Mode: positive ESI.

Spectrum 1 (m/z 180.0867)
(84.0451,1.000) C4H6NO+ (loss of C2H8O4), (85.0292,0.336) C4H5O2+ (loss of C2H9NO3), (98.0603,0.322) C5H8NO+ (loss of CH6O4), (96.0446,0.234) C5H6NO+ (loss of CH8O4), (97.0292,0.171) C5H5O2+ (loss of CH9NO3), (114.0559,0.142) C5H8NO2+ (loss of CH6O3), (126.0552,0.089) C6H8NO2+ (loss of 3 H2O), (80.0502,0.088) C5H6N+ (loss of CH8O5), (108.0448,0.055) C6H6NO+ (loss of H8O4), (86.0603,0.050) C4H8NO+ (loss of C2H6O4)
Annotation: C6H14NO5+; most likely C6H13NO5 as [M+H]+. No structure assigned. Class: Organooxygen compounds. (p = 1.00). Eluted at 0.6 min.
Chance of each structure for C6H13NO5 [M+H]+: 2-amino-3,4,5,6-tetrahydroxyhexanal, NC(C=O)C(O)C(O)C(O)CO 0.17; Glucosamine, NC1C(O)OC(CO)C(O)C1O 0.11; other 0.72

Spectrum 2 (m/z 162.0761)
(84.0451,1.000) C4H6NO+ (loss of C2H6O3), (85.0292,0.578) C4H5O2+ (loss of C2H7NO2), (98.0603,0.305) C5H8NO+ (loss of CH2O2 + H2O), (97.0286,0.260) C5H5O2+ (loss of CH7NO2), (96.0452,0.256) C5H6NO+ (loss of CH6O3), (114.0552,0.121) C5H8NO2+ (loss of CH4O2), (126.0551,0.107) C6H8NO2+ (loss of 2 H2O), (86.0603,0.100) C4H8NO+ (loss of C2H4O3), (80.0502,0.086) C5H6N+ (loss of CH6O4), (81.0342,0.078) C5H5O+ (loss of CH7NO3)
Annotation: Ion formula C6H12NO4+; adduct and structure open. Class: Organooxygen compounds. (p = 1.00). Eluted at 0.6 min.

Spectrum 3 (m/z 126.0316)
(109.0053,1.000) C2H6O3P+ (loss of NH3), (98.9846,0.787), (97.0052,0.540) CH6O3P+ (loss of CH3N), (98.0010,0.064), (126.0317,0.039) C2H9NO3P+ precursor
Annotation: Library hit: (2-aminoethyl)phosphonate; C2H8NO3P; [M+H]+; NCCP(=O)(O)O. Belongs to Organic acids and derivatives > Organic phosphonic acids and derivatives. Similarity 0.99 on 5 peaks. Eluted at 0.6 min.

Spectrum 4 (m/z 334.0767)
(176.0555,1.000) C6H10NO5+ (loss of C6H6O5), (140.0352,0.262) C6H6NO3+ (loss of C6H10O7), (130.0509,0.235) C5H8NO3+, (85.0292,0.230) C4H5O2+, (141.0193,0.212) C6H5O4+ (loss of C6H11NO6), (112.0402,0.207) C5H6NO2+, (122.0244,0.109) C6H4NO2+, (158.0458,0.108) C6H8NO4+ (loss of C6H8O6), (159.0296,0.108) C6H7O5+ (loss of C6H9NO5), (148.0615,0.106) C5H10NO4+ (loss of C7H6O6)
Annotation: Ion formula C12H16NO10+; adduct and structure open. (p = 0.90). Eluted at 0.9 min.

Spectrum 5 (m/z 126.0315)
(109.0051,1.000) C2H6O3P+ (loss of NH3), (98.9850,0.852), (97.0051,0.568) CH6O3P+ (loss of CH3N), (84.9604,0.093), (107.9512,0.084), (89.9404,0.064), (98.0008,0.060), (54.9878,0.043), (112.8567,0.042)
Annotation: Ion formula C2H9NO3P+; adduct and structure open. Class: Organic phosphonic acids and derivatives. (p = 1.00). Eluted at 1.0 min.

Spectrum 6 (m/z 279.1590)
(149.0234,1.000) C8H5O3+ (loss of C8H18O), (219.0591,0.062), (69.9925,0.049), (70.0793,0.044), (55.0035,0.043), (59.0755,0.040)
Annotation: C16H23O4+; most likely C16H22O4 as [M+H]+. No structure assigned. Class: Benzene and substituted derivatives. (p = 0.96). Eluted at 1.1 min.
Chance of each structure for C16H22O4 [M+H]+: Diisobutyl phthalate, CC(C)COC(=O)c1ccccc1C(=O)OCC(C)C 0.30; Dibutyl phthalate, CCCCOC(=O)c1ccccc1C(=O)OCCCC 0.06; Octyl hydrogen phthalate, CCCCCCCCOC(=O)c1ccccc1C(=O)O 0.06; other 0.58

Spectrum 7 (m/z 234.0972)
(144.0656,1.000) C6H10NO3+ (loss of C3H6O3), (96.0446,0.921) C5H6NO+ (loss of C4H10O5), (84.0451,0.755) C4H6NO+ (loss of C5H10O5), (126.0551,0.620) C6H8NO2+ (loss of C3H8O4), (168.0657,0.620) C8H10NO3+ (loss of CH6O3), (114.0551,0.593) C5H8NO2+ (loss of C4H8O4), (98.0609,0.546) C5H8NO+ (loss of C4H8O5), (186.0761,0.490) C8H12NO4+ (loss of CH4O2), (99.0449,0.427) C5H7O2+ (loss of C4H9NO4), (156.0657,0.387) C7H10NO3+ (loss of C2H6O3)
Annotation: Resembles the [M+H-H2O]+ spectrum of N-Acetyl-D-Mannosamine (CC(O)=NC(C=O)C(O)C(O)C(O)CO, m/z 204.0866); the precursor differs by +CH2O. That gives C9H16NO6+. The formula is firmer than the structure. Eluted at 1.1 min.

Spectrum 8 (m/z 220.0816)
(102.0559,1.000) C4H8NO2+ (loss of C4H6O4), (101.0237,0.373) C4H5O3+ (loss of C4H9NO3), (120.0657,0.128) C4H10NO3+ (loss of C4H4O3), (138.0551,0.043) C7H8NO2+ (loss of CH6O4), (126.0551,0.038)
Annotation: Ion formula C8H14NO6+; adduct and structure open. Class: Carboxylic acids and derivatives. (p = 1.00). Eluted at 1.4 min.

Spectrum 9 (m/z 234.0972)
(144.0657,1.000) C6H10NO3+ (loss of C3H6O3), (96.0453,0.927) C5H6NO+ (loss of C4H10O5), (84.0452,0.764) C4H6NO+ (loss of C5H10O5), (126.0552,0.687) C6H8NO2+ (loss of C3H8O4), (168.0656,0.662) C8H10NO3+ (loss of CH6O3), (99.0449,0.525) C5H7O2+ (loss of C4H9NO4), (114.0560,0.494) C5H8NO2+ (loss of C4H8O4), (186.0762,0.441) C8H12NO4+ (loss of CH4O2), (156.0657,0.435) C7H10NO3+ (loss of C2H6O3), (128.0708,0.409) C6H10NO2+ (loss of C3H6O4)
Annotation: Ion formula C9H16NO6+; adduct and structure open. (p = 1.00). Eluted at 1.6 min.

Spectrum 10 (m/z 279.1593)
(149.0235,1.000) C8H5O3+ (loss of C8H18O), (219.0585,0.093), (218.9654,0.052), (270.1397,0.051), (195.1205,0.050), (52.0060,0.048), (178.9523,0.047), (170.8887,0.047), (79.0883,0.045), (233.1385,0.043)
Annotation: C16H23O4+; most likely C16H22O4 as [M+H]+. No structure assigned. Class: Benzene and substituted derivatives. (p = 0.92). Eluted at 1.8 min.
Chance of each structure for C16H22O4 [M+H]+: Diisobutyl phthalate, CC(C)COC(=O)c1ccccc1C(=O)OCC(C)C 0.30; Octyl hydrogen phthalate, CCCCCCCCOC(=O)c1ccccc1C(=O)O 0.06; Dibutyl phthalate, CCCCOC(=O)c1ccccc1C(=O)OCCCC 0.06; MEHP, CCCCC(CC)COC(=O)c1ccccc1C(=O)O 0.04; other 0.54

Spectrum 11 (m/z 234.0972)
(144.0656,1.000) C6H10NO3+ (loss of C3H6O3), (96.0453,0.861) C5H6NO+ (loss of C4H10O5), (168.0658,0.768) C8H10NO3+ (loss of CH6O3), (126.0551,0.691) C6H8NO2+ (loss of C3H8O4), (84.0452,0.590) C4H6NO+ (loss of C5H10O5), (234.0978,0.515) C9H16NO6+ precursor, (99.0449,0.513) C5H7O2+ (loss of C4H9NO4), (156.0658,0.506) C7H10NO3+ (loss of C2H6O3), (198.0766,0.500) C9H12NO4+ (loss of 2 H2O), (186.0762,0.488) C8H12NO4+ (loss of CH4O2)
Annotation: Ion formula C9H16NO6+; adduct and structure open. (p = 1.00). Eluted at 3.0 min.

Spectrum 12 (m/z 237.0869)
(146.0603,1.000) C9H8NO+ (loss of C2H5NO3), (118.0654,0.529) C8H8N+ (loss of C3H5NO4), (136.0758,0.526) C8H10NO+ (loss of C3H3NO3), (174.0552,0.417) C10H8NO2+ (loss of CH5NO2), (94.0660,0.381) C6H8N+ (loss of C5H5NO4), (120.0454,0.237) C7H6NO+ from *c1ccccc1NC=O, (223.0656,0.183), (99.0086,0.150) C4H3O3+ (loss of C7H10N2O), (132.0455,0.147) C8H6NO+ (loss of C3H7NO3), (104.0505,0.140) C7H6N+ (loss of C4H7NO4)
Annotation: C11H12N2O4, seen as [M+H]+; assigned to Formylkynurenine, NC(CC(=O)c1ccccc1NC=O)C(=O)O. Class: Organooxygen compounds. (p = 0.96). Eluted at 4.5 min.
Chance of each structure for C11H12N2O4 [M+H]+: Formylkynurenine, NC(CC(=O)c1ccccc1NC=O)C(=O)O 0.96; other 0.04

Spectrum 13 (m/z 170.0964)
(115.0545,1.000) C9H7+ (loss of C3H5N), (142.0654,0.297) C10H8N+ (loss of C2H4), (93.0582,0.192) C6H7N+•, (92.0503,0.128) C6H6N+ (loss of C6H6), (170.0981,0.087) C12H12N+ precursor
Annotation: Ion formula C12H12N+; adduct and structure open. (p = 1.00). Eluted at 5.4 min.

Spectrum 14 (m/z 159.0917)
(132.0810,1.000) C9H10N+ (loss of HCN), (130.0653,0.575) C9H8N+ (loss of CH3N), (117.0575,0.445) C8H7N+•, (115.0545,0.384) C9H7+ (loss of CH4N2), (142.0653,0.255) C10H8N+ (loss of NH3), (159.0919,0.134) C10H11N2+ precursor, (118.0653,0.073) C8H8N+ (loss of C2H3N), (84.9605,0.044), (105.0703,0.040), (143.0741,0.028)
Annotation: C10H11N2+; most likely C10H10N2 as [M+H]+. No structure assigned. Class: Indoles and derivatives. (p = 0.94). Eluted at 5.5 min.
Chance of each structure for C10H10N2 [M+H]+: 1,2,3,4-tetrahydropyrrolo[2,3-b]indole, c1ccc2c3c([nH]c2c1)NCC3 0.25; 3-(aziridin-2-yl)-1H-indole, c1ccc2c(C3CN3)c[nH]c2c1 0.10; 2-(1H-indol-3-yl)ethanimine, N=CCc1c[nH]c2ccccc12 0.06; other 0.59

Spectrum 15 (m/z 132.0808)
(117.0575,1.000) C8H7N+•, (132.0810,0.554) C9H10N+ precursor, (115.0545,0.405) C9H7+ (loss of NH3), (130.0654,0.201), (105.0041,0.196), (105.0701,0.143) C8H9+ (loss of HCN), (123.0146,0.074), (95.0498,0.073), (103.0551,0.041) C8H7+ (loss of CH3N), (90.9484,0.039)
Annotation: Ion formula C9H10N+; adduct and structure open. Possibly formed in the source. (p = 1.00). Eluted at 5.5 min.

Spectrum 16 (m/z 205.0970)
(146.0604,1.000) C9H8NO+ (loss of C2H5NO), (118.0655,0.645) C8H8N+ from *c1c[nH]c2ccccc12, (144.0812,0.259) C10H10N+ (loss of CH3NO2), (132.0811,0.135) C9H10N+ from *Cc1c[nH]c2ccccc12, (170.0604,0.105) C11H8NO+ (loss of H2O + NH3), (159.0920,0.080) C10H11N2+ tryptophan immonium, (143.0733,0.076), (188.0709,0.075) C11H10NO2+ (loss of NH3), (142.0655,0.065) C10H8N+ (loss of CH5NO2), (130.0654,0.041) C9H8N+ indolylmethyl (quinolinium)
Annotation: Neutral formula C11H12N2O2 ([M+H]+); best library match Tryptophan, SMILES NC(Cc1c[nH]c2ccccc12)C(=O)O. (Indoles and derivatives). Eluted at 5.5 min.

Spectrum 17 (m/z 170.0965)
(93.0576,1.000) C6H7N+•, (170.0978,0.412) C12H12N+ precursor, (92.0502,0.402) C6H6N+ (loss of C6H6), (58.0865,0.066), (137.9311,0.057)
Annotation: Ion formula C12H12N+; adduct and structure open. Class: Benzene and substituted derivatives. (p = 1.00). Eluted at 7.9 min.

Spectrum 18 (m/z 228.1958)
(95.0858,1.000) C7H11+ (loss of C6H15NO2), (109.1014,0.385) C8H13+ (loss of C5H13NO2), (81.0706,0.304) C6H9+ (loss of C7H17NO2), (83.0863,0.116) C6H11+ (loss of C7H15NO2), (93.0707,0.102) C7H9+ (loss of C6H17NO2), (97.1015,0.084) C7H13+ (loss of C6H13NO2), (91.0545,0.083) C7H7+ (loss of C6H19NO2), (119.0865,0.062) C9H11+ (loss of C4H15NO2), (133.1014,0.060) C10H13+ (loss of C3H13NO2), (79.0550,0.059) C6H7+ (loss of C7H19NO2)
Annotation: Ion formula C13H26NO2+; adduct and structure open. (p = 1.00). Eluted at 9.3 min.

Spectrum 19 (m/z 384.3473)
(97.1014,1.000) C7H13+, (95.0864,0.631) C7H11+, (135.1170,0.558) C10H15+, (109.1014,0.544) C8H13+, (83.0863,0.507) C6H11+, (121.1022,0.506) C9H13+, (111.1171,0.469) C8H15+, (114.0923,0.382) C6H12NO+, (81.0702,0.315) C6H9+, (100.0759,0.297) C5H10NO+
Annotation: C23H46NO3+; most likely C23H45NO3 as [M+H]+. No structure assigned. Class: Fatty Acyls. (p = 0.97). Eluted at 10.8 min.
Chance of each structure for C23H45NO3 [M+H]+: 23-amino-23-oxotricosanoic acid, NC(=O)CCCCCCCCCCCCCCCCCCCCCC(=O)O 0.13; other 0.87

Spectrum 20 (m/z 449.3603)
(449.3605,1.000) C26H50NaO4+ precursor, (309.2038,0.332) C16H30NaO4+ (loss of C10H20), (310.2075,0.027), (90.9767,0.024), (169.0470,0.017) C6H10NaO4+, (309.2242,0.009)
Annotation: C26H50NaO4+; most likely C26H50O4 as [M+Na]+. No structure assigned. Class: Fatty Acyls. (p = 0.99). Eluted at 10.8 min.
Chance of each structure for C26H50O4 [M+Na]+: bis(8-methylnonyl) hexanedioate, CC(C)CCCCCCCOC(=O)CCCCC(=O)OCCCCCCCC(C)C 0.24; bis(2-propylheptyl) hexanedioate, CCCCCC(CCC)COC(=O)CCCCC(=O)OCC(CCC)CCCCC 0.13; bis(2-ethyloctyl) hexanedioate, CCCCCCC(CC)COC(=O)CCCCC(=O)OCC(CC)CCCCCC 0.05; bis(5-methyl-2-propan-2-ylhexyl) hexanedioate, CC(C)CCC(COC(=O)CCCCC(=O)OCC(CCC(C)C)C(C)C)C(C)C 0.04; other 0.54

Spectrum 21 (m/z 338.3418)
(97.1014,1.000) C7H13+, (121.1014,0.598) C9H13+, (135.1170,0.590) C10H15+, (109.1014,0.530) C8H13+, (107.0857,0.507) C8H11+, (100.0759,0.467) C5H10NO+, (111.1170,0.443), (81.0701,0.409), (111.0807,0.398) C7H11O+, (114.0916,0.385) C6H12NO+
Annotation: C22H43NO, [M+H]+: FA 22:1 amide or an isomer (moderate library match). Belongs to fatty acid amide. Eluted at 11.5 min.

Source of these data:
Mass spectrometer: Thermo Fusion
Run type: standard
Material: metabolite standards
Study: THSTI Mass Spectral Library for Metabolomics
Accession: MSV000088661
